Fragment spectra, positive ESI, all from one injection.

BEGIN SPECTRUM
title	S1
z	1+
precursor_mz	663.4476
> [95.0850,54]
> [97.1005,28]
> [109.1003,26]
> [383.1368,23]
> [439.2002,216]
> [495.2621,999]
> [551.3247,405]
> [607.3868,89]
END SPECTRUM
Level 2: Tris(2,4-di-tert-butylphenyl)phosphate | C42H63O4P | [M+H]+ | CC(C)(C)c1ccc(OP(=O)(Oc2ccc(C(C)(C)C)cc2C(C)(C)C)Oc2ccc(C(C)(C)C)cc2C(C)(C)C)c(C(C)(C)C)c1. (Organic acids and derivatives / Organic phosphoric acids and derivatives). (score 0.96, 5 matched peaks). Observed at 4465 s.
Fragment ions: 383.1368 = C22H24O4P+ | 439.2002 = C26H32O4P+ | 495.2621 = C30H40O4P+ | 551.3247 = C34H48O4P+ | 607.3868 = C38H56O4P+ loss of C4H8

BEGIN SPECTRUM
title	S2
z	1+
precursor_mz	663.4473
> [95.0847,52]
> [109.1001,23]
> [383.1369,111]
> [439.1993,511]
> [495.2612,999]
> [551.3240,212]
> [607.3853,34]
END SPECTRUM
Neutral formula C42H63O4P ([M+H]+); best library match Tris(2,4-di-tert-butylphenyl)phosphate, SMILES CC(C)(C)c1ccc(OP(=O)(Oc2ccc(C(C)(C)C)cc2C(C)(C)C)Oc2ccc(C(C)(C)C)cc2C(C)(C)C)c(C(C)(C)C)c1. No standard was run, so an isomer is possible. Compound class: Organic acids and derivatives / Organic phosphoric acids and derivatives. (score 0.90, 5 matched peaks). Observed at 4394 s.
Fragment ions: 383.1369 = C22H24O4P+ | 439.1993 = C26H32O4P+ | 495.2612 = C30H40O4P+ | 551.3240 = C34H48O4P+ | 607.3853 = C38H56O4P+ loss of C4H8

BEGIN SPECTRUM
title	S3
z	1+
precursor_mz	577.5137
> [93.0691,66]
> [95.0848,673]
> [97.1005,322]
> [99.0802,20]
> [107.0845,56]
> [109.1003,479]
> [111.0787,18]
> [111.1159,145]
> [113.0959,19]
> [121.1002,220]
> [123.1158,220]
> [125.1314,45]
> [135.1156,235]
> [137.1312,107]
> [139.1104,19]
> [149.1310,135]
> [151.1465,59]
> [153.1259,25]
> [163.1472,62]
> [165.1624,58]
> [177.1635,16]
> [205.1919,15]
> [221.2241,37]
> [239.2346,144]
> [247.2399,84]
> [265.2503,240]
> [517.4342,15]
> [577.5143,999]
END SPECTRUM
Composition C37H69O4+; not identified further. Class: Glycerolipids. Estimated probability 1.00. Observed at 4493 s.
Fragment ions: 93.0691 = C7H9+ | 95.0848 = C7H11+ | 97.1005 = C7H13+ | 107.0845 = C8H11+ | 109.1003 = C8H13+ | 111.1159 = C8H15+ | 121.1002 = C9H13+ | 123.1158 = C9H15+ | 125.1314 = C9H17+ | 135.1156 = C10H15+ | 137.1312 = C10H17+ | 149.1310 = C11H17+ | 151.1465 = C11H19+ | 163.1472 = C12H19+ | 165.1624 = C12H21+ | 221.2241 = C16H29+ | 239.2346 = C16H31O+ | 247.2399 = C18H31+ | 265.2503 = C18H33O+ | 577.5143 = C37H69O4+ precursor

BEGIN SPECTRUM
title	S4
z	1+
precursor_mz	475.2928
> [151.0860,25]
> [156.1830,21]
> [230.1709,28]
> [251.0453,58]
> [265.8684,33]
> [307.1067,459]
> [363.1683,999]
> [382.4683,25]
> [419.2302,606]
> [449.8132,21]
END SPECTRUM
Ion C28H44O4P+, likely [M+H]+ of C28H43O4P; structure open. Class: Organic phosphoric acids and derivatives. Estimated probability 0.98. Observed at 4539 s.
Possible structures for C28H43O4P [M+H]+ (probability): bis(2,4-ditert-butylphenyl) hydrogen phosphate, CC(C)(C)c1ccc(OP(=O)(O)Oc2ccc(C(C)(C)C)cc2C(C)(C)C)c(C(C)(C)C)c1 (35%) | something else (65%)
Fragment ions: 251.0453 = C12H12O4P+ | 307.1067 = C16H20O4P+ | 363.1683 = C20H28O4P+ | 419.2302 = C24H36O4P+ loss of C4H8

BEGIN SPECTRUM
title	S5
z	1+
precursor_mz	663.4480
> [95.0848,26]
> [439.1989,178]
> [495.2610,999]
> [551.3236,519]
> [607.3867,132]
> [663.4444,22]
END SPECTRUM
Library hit: Tris(2,4-di-tert-butylphenyl)phosphate; C42H63O4P; [M+H]+; CC(C)(C)c1ccc(OP(=O)(Oc2ccc(C(C)(C)C)cc2C(C)(C)C)Oc2ccc(C(C)(C)C)cc2C(C)(C)C)c(C(C)(C)C)c1. (Organic acids and derivatives > Organic phosphoric acids and derivatives). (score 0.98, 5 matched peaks). Observed at 4586 s.
Fragment ions: 439.1989 = C26H32O4P+ | 495.2610 = C30H40O4P+ | 551.3236 = C34H48O4P+ | 607.3867 = C38H56O4P+ loss of C4H8 | 663.4444 = C42H64O4P+ precursor

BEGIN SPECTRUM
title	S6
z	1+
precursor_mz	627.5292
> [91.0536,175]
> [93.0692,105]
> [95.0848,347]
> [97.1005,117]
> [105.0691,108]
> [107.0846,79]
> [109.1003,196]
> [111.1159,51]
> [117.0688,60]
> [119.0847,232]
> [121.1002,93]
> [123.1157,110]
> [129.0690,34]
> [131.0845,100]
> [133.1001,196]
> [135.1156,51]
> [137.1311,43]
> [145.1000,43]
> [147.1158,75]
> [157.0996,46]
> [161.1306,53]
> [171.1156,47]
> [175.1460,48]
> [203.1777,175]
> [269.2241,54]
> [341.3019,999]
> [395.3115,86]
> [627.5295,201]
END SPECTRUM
Ion C41H71O4+, likely [M+H-H2O]+ of C41H72O5; structure open. Class: Glycerolipids. Estimated probability 0.95. Observed at 4609 s.
Fragment ions: 91.0536 = C7H7+ | 93.0692 = C7H9+ | 95.0848 = C7H11+ | 97.1005 = C7H13+ | 105.0691 = C8H9+ | 107.0846 = C8H11+ | 109.1003 = C8H13+ | 111.1159 = C8H15+ | 117.0688 = C9H9+ | 119.0847 = C9H11+ | 121.1002 = C9H13+ | 123.1157 = C9H15+ | 131.0845 = C10H11+ | 133.1001 = C10H13+ | 135.1156 = C10H15+ | 137.1311 = C10H17+ | 145.1000 = C11H13+ | 147.1158 = C11H15+ | 157.0996 = C12H13+ | 161.1306 = C12H17+ | 171.1156 = C13H15+ | 175.1460 = C13H19+ | 203.1777 = C15H23+ | 269.2241 = C20H29+ | 341.3019 = C21H41O3+ | 395.3115 = C24H43O4+ | 627.5295 = C41H71O4+ precursor

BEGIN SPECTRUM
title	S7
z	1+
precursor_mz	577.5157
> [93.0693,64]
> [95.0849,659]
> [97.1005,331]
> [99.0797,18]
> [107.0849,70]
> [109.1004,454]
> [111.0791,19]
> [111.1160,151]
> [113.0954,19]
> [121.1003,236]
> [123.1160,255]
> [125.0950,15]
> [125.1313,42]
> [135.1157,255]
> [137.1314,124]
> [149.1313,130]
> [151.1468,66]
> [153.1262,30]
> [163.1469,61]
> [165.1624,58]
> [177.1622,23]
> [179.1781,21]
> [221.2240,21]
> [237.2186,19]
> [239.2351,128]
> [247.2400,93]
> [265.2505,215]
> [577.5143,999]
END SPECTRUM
Composition C37H69O4+; not identified further. Class: Glycerolipids. Estimated probability 1.00. Observed at 4292 s.
Fragment ions: 93.0693 = C7H9+ | 95.0849 = C7H11+ | 97.1005 = C7H13+ | 107.0849 = C8H11+ | 109.1004 = C8H13+ | 111.1160 = C8H15+ | 121.1003 = C9H13+ | 123.1160 = C9H15+ | 125.1313 = C9H17+ | 135.1157 = C10H15+ | 137.1314 = C10H17+ | 149.1313 = C11H17+ | 151.1468 = C11H19+ | 153.1262 = C10H17O+ | 163.1469 = C12H19+ | 165.1624 = C12H21+ | 239.2351 = C16H31O+ | 247.2400 = C18H31+ | 265.2505 = C18H33O+ | 577.5143 = C37H69O4+ precursor

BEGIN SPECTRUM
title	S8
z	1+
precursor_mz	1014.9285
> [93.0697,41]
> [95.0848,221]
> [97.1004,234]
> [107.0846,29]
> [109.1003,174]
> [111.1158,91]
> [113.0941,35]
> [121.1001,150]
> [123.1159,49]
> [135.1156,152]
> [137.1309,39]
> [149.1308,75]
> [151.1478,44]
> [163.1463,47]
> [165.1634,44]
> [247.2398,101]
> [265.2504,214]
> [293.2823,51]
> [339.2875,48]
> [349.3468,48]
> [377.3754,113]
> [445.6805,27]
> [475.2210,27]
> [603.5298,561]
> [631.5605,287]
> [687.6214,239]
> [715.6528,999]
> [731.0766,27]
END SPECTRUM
Ion C65H124NO6+, likely [M+NH4]+ of C65H120O6; structure open. Class: Glycerolipids. Estimated probability 0.99. Observed at 4397 s.
Fragment ions: 93.0697 = C7H9+ | 95.0848 = C7H11+ | 97.1004 = C7H13+ | 109.1003 = C8H13+ | 111.1158 = C8H15+ | 121.1001 = C9H13+ | 123.1159 = C9H15+ | 135.1156 = C10H15+ | 149.1308 = C11H17+ | 151.1478 = C11H19+ | 163.1463 = C12H19+ | 165.1634 = C12H21+ | 247.2398 = C18H31+ | 265.2504 = C18H33O+ | 293.2823 = C20H37O+ | 339.2875 = C21H39O3+ | 377.3754 = C26H49O+ | 603.5298 = C39H71O4+ | 631.5605 = C41H75O4+ | 687.6214 = C45H83O4+ | 715.6528 = C47H87O4+

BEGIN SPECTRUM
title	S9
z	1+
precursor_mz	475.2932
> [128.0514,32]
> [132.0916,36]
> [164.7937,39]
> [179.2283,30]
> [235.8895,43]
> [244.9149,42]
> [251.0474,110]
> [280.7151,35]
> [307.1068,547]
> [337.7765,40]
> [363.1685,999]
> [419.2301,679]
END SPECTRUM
Ion C28H44O4P+, likely [M+H]+ of C28H43O4P; structure open. Class: Organic phosphoric acids and derivatives. Estimated probability 0.98. Observed at 4597 s.
Possible structures for C28H43O4P [M+H]+ (probability): bis(2,4-ditert-butylphenyl) hydrogen phosphate, CC(C)(C)c1ccc(OP(=O)(O)Oc2ccc(C(C)(C)C)cc2C(C)(C)C)c(C(C)(C)C)c1 (35%) | something else (65%)
Fragment ions: 307.1068 = C16H20O4P+ | 363.1685 = C20H28O4P+ | 419.2301 = C24H36O4P+ loss of C4H8

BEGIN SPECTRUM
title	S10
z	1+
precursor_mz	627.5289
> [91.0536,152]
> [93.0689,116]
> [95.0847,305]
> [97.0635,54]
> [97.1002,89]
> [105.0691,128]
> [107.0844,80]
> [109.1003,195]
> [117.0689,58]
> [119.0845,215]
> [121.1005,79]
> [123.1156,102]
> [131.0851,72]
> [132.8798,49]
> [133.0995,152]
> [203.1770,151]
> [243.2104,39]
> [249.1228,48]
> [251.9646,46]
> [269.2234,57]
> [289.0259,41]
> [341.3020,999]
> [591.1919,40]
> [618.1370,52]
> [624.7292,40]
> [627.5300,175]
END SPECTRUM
Ion C41H71O4+, likely [M+H-H2O]+ of C41H72O5; structure open. Class: Glycerolipids. Estimated probability 0.91. Observed at 4348 s.
Fragment ions: 91.0536 = C7H7+ | 93.0689 = C7H9+ | 95.0847 = C7H11+ | 97.0635 = C6H9O+ | 97.1002 = C7H13+ | 105.0691 = C8H9+ | 107.0844 = C8H11+ | 109.1003 = C8H13+ | 117.0689 = C9H9+ | 119.0845 = C9H11+ | 121.1005 = C9H13+ | 123.1156 = C9H15+ | 131.0851 = C10H11+ | 133.0995 = C10H13+ | 203.1770 = C15H23+ | 269.2234 = C20H29+ | 341.3020 = C21H41O3+ | 627.5300 = C41H71O4+ precursor

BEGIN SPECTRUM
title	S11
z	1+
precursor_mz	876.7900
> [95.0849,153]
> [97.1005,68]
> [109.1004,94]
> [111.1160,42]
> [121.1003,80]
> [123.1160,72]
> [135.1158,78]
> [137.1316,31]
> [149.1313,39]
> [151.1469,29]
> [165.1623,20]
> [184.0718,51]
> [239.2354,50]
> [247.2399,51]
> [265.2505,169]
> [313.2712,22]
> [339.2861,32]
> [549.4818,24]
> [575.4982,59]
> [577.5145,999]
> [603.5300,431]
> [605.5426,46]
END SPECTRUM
triacylglycerol; TG 52:2; C55H102O6; [M+NH4]+. Only the total of carbons and double bonds is known. Observed at 4300 s.
Fragment ions: 95.0849 = C7H11+ | 97.1005 = C7H13+ | 109.1004 = C8H13+ | 111.1160 = C8H15+ | 121.1003 = C9H13+ | 123.1160 = C9H15+ | 135.1158 = C10H15+ | 239.2354 = C16H31O+ | 247.2399 = C18H31+ | 265.2505 = C18H33O+ | 575.4982 = C37H67O4+ | 577.5145 = C37H69O4+ | 603.5300 = C39H71O4+

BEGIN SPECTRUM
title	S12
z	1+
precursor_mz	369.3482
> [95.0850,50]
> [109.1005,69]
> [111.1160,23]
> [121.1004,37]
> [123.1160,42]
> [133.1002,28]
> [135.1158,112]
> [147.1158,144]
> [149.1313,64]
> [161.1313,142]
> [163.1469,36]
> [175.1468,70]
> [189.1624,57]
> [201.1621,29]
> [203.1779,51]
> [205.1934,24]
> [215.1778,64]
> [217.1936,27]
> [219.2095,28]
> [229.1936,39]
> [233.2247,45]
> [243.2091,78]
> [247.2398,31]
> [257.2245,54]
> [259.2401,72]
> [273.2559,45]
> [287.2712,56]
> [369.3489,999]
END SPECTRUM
Composition C27H45+; not identified further. Class: Steroids and steroid derivatives. Estimated probability 1.00. Observed at 4329 s.
Fragment ions: 95.0850 = C7H11+ | 109.1005 = C8H13+ | 111.1160 = C8H15+ | 121.1004 = C9H13+ | 123.1160 = C9H15+ | 133.1002 = C10H13+ | 135.1158 = C10H15+ | 147.1158 = C11H15+ | 149.1313 = C11H17+ | 161.1313 = C12H17+ | 163.1469 = C12H19+ | 175.1468 = C13H19+ | 189.1624 = C14H21+ | 201.1621 = C15H21+ | 203.1779 = C15H23+ | 205.1934 = C15H25+ | 215.1778 = C16H23+ | 217.1936 = C16H25+ | 219.2095 = C16H27+ | 229.1936 = C17H25+ | 233.2247 = C17H29+ | 243.2091 = C18H27+ | 247.2398 = C18H31+ | 257.2245 = C19H29+ | 259.2401 = C19H31+ | 273.2559 = C20H33+ loss of C7H12 | 287.2712 = C21H35+ loss of C6H10 | 369.3489 = C27H45+ precursor

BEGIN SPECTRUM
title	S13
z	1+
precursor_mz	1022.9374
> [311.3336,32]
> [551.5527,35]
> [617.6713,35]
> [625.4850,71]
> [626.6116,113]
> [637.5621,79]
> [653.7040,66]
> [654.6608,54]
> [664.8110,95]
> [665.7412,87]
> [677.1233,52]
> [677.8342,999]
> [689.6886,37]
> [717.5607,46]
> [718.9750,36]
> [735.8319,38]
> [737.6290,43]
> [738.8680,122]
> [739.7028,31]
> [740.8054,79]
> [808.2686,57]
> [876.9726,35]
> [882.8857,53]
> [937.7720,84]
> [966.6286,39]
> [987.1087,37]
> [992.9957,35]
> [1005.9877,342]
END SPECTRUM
Unassigned. Observed at 4517 s.

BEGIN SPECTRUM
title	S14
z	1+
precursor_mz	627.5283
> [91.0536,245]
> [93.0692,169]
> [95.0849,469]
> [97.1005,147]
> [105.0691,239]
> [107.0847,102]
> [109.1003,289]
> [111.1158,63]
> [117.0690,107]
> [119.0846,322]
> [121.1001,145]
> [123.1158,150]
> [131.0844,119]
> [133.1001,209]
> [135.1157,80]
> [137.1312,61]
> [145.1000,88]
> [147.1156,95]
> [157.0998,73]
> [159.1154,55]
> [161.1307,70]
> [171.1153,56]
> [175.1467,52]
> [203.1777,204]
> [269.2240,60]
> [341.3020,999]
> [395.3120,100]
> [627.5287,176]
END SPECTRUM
Ion C41H71O4+, likely [M+H-H2O]+ of C41H72O5; structure open. Class: Glycerolipids. Estimated probability 0.95. Observed at 4277 s.
Fragment ions: 91.0536 = C7H7+ | 93.0692 = C7H9+ | 95.0849 = C7H11+ | 97.1005 = C7H13+ | 105.0691 = C8H9+ | 107.0847 = C8H11+ | 109.1003 = C8H13+ | 111.1158 = C8H15+ | 117.0690 = C9H9+ | 119.0846 = C9H11+ | 121.1001 = C9H13+ | 123.1158 = C9H15+ | 131.0844 = C10H11+ | 133.1001 = C10H13+ | 135.1157 = C10H15+ | 137.1312 = C10H17+ | 145.1000 = C11H13+ | 147.1156 = C11H15+ | 157.0998 = C12H13+ | 159.1154 = C12H15+ | 161.1307 = C12H17+ | 171.1153 = C13H15+ | 175.1467 = C13H19+ | 203.1777 = C15H23+ | 269.2240 = C20H29+ | 341.3020 = C21H41O3+ | 395.3120 = C24H43O4+ | 627.5287 = C41H71O4+ precursor

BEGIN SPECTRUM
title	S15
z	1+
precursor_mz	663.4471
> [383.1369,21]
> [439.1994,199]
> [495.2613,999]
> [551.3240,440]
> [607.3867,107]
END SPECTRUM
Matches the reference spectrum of Tris(2,4-di-tert-butylphenyl)phosphate. Formula C42H63O4P, ion [M+H]+, structure CC(C)(C)c1ccc(OP(=O)(Oc2ccc(C(C)(C)C)cc2C(C)(C)C)Oc2ccc(C(C)(C)C)cc2C(C)(C)C)c(C(C)(C)C)c1. Belongs to Organic phosphoric acids and derivatives. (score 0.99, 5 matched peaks). Observed at 4313 s.
Fragment ions: 383.1369 = C22H24O4P+ | 439.1994 = C26H32O4P+ | 495.2613 = C30H40O4P+ | 551.3240 = C34H48O4P+ | 607.3867 = C38H56O4P+ loss of C4H8

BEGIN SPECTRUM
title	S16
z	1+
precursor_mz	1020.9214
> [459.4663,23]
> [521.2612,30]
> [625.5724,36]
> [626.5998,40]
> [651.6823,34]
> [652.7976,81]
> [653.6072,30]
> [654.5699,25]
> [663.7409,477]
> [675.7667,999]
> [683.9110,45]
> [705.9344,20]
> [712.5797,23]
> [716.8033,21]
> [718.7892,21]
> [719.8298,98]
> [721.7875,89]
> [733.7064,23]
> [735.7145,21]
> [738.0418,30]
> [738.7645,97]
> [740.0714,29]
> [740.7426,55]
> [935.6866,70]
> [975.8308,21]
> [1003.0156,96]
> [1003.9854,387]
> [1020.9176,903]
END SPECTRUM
Unassigned. Observed at 4435 s.

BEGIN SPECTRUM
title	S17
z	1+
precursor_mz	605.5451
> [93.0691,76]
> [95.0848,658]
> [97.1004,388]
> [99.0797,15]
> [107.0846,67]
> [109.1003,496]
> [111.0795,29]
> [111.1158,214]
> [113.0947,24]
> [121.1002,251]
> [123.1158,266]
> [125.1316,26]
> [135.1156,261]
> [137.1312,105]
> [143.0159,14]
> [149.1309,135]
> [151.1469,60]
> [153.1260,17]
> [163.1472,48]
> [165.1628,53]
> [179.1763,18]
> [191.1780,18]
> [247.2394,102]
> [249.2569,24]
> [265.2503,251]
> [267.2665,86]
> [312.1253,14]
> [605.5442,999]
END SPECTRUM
Ion C39H73O4+, likely [M+H-H2O]+ of C39H74O5; structure open. Class: Glycerolipids. Estimated probability 0.95. Observed at 4613 s.
Fragment ions: 93.0691 = C7H9+ | 95.0848 = C7H11+ | 97.1004 = C7H13+ | 107.0846 = C8H11+ | 109.1003 = C8H13+ | 111.0795 = C7H11O+ | 111.1158 = C8H15+ | 121.1002 = C9H13+ | 123.1158 = C9H15+ | 135.1156 = C10H15+ | 137.1312 = C10H17+ | 149.1309 = C11H17+ | 151.1469 = C11H19+ | 163.1472 = C12H19+ | 165.1628 = C12H21+ | 247.2394 = C18H31+ | 265.2503 = C18H33O+ | 267.2665 = C18H35O+ | 605.5442 = C39H73O4+ precursor

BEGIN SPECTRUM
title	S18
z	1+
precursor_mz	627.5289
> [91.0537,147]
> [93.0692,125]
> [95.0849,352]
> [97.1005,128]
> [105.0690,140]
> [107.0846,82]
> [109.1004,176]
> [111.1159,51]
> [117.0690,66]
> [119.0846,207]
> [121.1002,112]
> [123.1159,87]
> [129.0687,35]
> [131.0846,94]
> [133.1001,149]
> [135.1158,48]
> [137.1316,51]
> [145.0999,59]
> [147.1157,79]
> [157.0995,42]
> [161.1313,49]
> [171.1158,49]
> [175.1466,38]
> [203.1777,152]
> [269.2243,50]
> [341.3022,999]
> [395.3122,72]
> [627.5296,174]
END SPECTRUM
Ion C41H71O4+, likely [M+H-H2O]+ of C41H72O5; structure open. Class: Glycerolipids. Estimated probability 0.95. Observed at 4549 s.
Fragment ions: 91.0537 = C7H7+ | 93.0692 = C7H9+ | 95.0849 = C7H11+ | 97.1005 = C7H13+ | 105.0690 = C8H9+ | 107.0846 = C8H11+ | 109.1004 = C8H13+ | 111.1159 = C8H15+ | 117.0690 = C9H9+ | 119.0846 = C9H11+ | 121.1002 = C9H13+ | 123.1159 = C9H15+ | 131.0846 = C10H11+ | 133.1001 = C10H13+ | 135.1158 = C10H15+ | 137.1316 = C10H17+ | 145.0999 = C11H13+ | 147.1157 = C11H15+ | 157.0995 = C12H13+ | 161.1313 = C12H17+ | 171.1158 = C13H15+ | 203.1777 = C15H23+ | 269.2243 = C20H29+ | 341.3022 = C21H41O3+ | 395.3122 = C24H43O4+ | 627.5296 = C41H71O4+ precursor

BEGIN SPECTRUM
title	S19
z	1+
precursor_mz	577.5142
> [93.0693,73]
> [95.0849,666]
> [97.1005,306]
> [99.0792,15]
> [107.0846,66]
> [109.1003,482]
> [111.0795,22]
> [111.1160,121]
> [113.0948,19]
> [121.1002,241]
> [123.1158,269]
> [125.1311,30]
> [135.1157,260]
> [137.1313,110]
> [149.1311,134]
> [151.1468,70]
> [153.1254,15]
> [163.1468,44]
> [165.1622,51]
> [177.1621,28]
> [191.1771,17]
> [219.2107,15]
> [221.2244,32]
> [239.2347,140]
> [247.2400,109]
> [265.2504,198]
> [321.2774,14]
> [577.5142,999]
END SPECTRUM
Composition C37H69O4+; not identified further. Class: Glycerolipids. Estimated probability 1.00. Observed at 4559 s.
Fragment ions: 93.0693 = C7H9+ | 95.0849 = C7H11+ | 97.1005 = C7H13+ | 107.0846 = C8H11+ | 109.1003 = C8H13+ | 111.1160 = C8H15+ | 121.1002 = C9H13+ | 123.1158 = C9H15+ | 125.1311 = C9H17+ | 135.1157 = C10H15+ | 137.1313 = C10H17+ | 149.1311 = C11H17+ | 151.1468 = C11H19+ | 163.1468 = C12H19+ | 165.1622 = C12H21+ | 177.1621 = C13H21+ | 221.2244 = C16H29+ | 239.2347 = C16H31O+ | 247.2400 = C18H31+ | 265.2504 = C18H33O+ | 577.5142 = C37H69O4+ precursor

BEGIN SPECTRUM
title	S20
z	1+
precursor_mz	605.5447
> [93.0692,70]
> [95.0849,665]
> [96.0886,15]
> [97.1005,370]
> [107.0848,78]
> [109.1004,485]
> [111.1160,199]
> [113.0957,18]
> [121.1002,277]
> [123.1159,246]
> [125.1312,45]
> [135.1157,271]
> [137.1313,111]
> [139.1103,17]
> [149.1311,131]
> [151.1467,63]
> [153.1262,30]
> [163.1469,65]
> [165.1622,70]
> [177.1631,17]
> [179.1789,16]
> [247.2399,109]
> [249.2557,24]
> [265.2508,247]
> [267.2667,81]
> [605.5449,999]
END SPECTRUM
Ion C39H73O4+, likely [M+H-H2O]+ of C39H74O5; structure open. Class: Glycerolipids. Estimated probability 0.95. Observed at 4550 s.
Fragment ions: 93.0692 = C7H9+ | 95.0849 = C7H11+ | 97.1005 = C7H13+ | 107.0848 = C8H11+ | 109.1004 = C8H13+ | 111.1160 = C8H15+ | 121.1002 = C9H13+ | 123.1159 = C9H15+ | 125.1312 = C9H17+ | 135.1157 = C10H15+ | 137.1313 = C10H17+ | 149.1311 = C11H17+ | 151.1467 = C11H19+ | 153.1262 = C10H17O+ | 163.1469 = C12H19+ | 165.1622 = C12H21+ | 247.2399 = C18H31+ | 265.2508 = C18H33O+ | 267.2667 = C18H35O+ | 605.5449 = C39H73O4+ precursor

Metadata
Organism or sample type: Homo sapiens
MS platform: LTQ Orbitrap Velos
Preparation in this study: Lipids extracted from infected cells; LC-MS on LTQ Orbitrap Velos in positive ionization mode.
Sample metadata: dose: MOI 5; strain: 2B4; time: 36 h post-infection; treatment: mock infection; material: cells; method: lipidomics, positive ionization, LTQ Orbitrap Velos
Project: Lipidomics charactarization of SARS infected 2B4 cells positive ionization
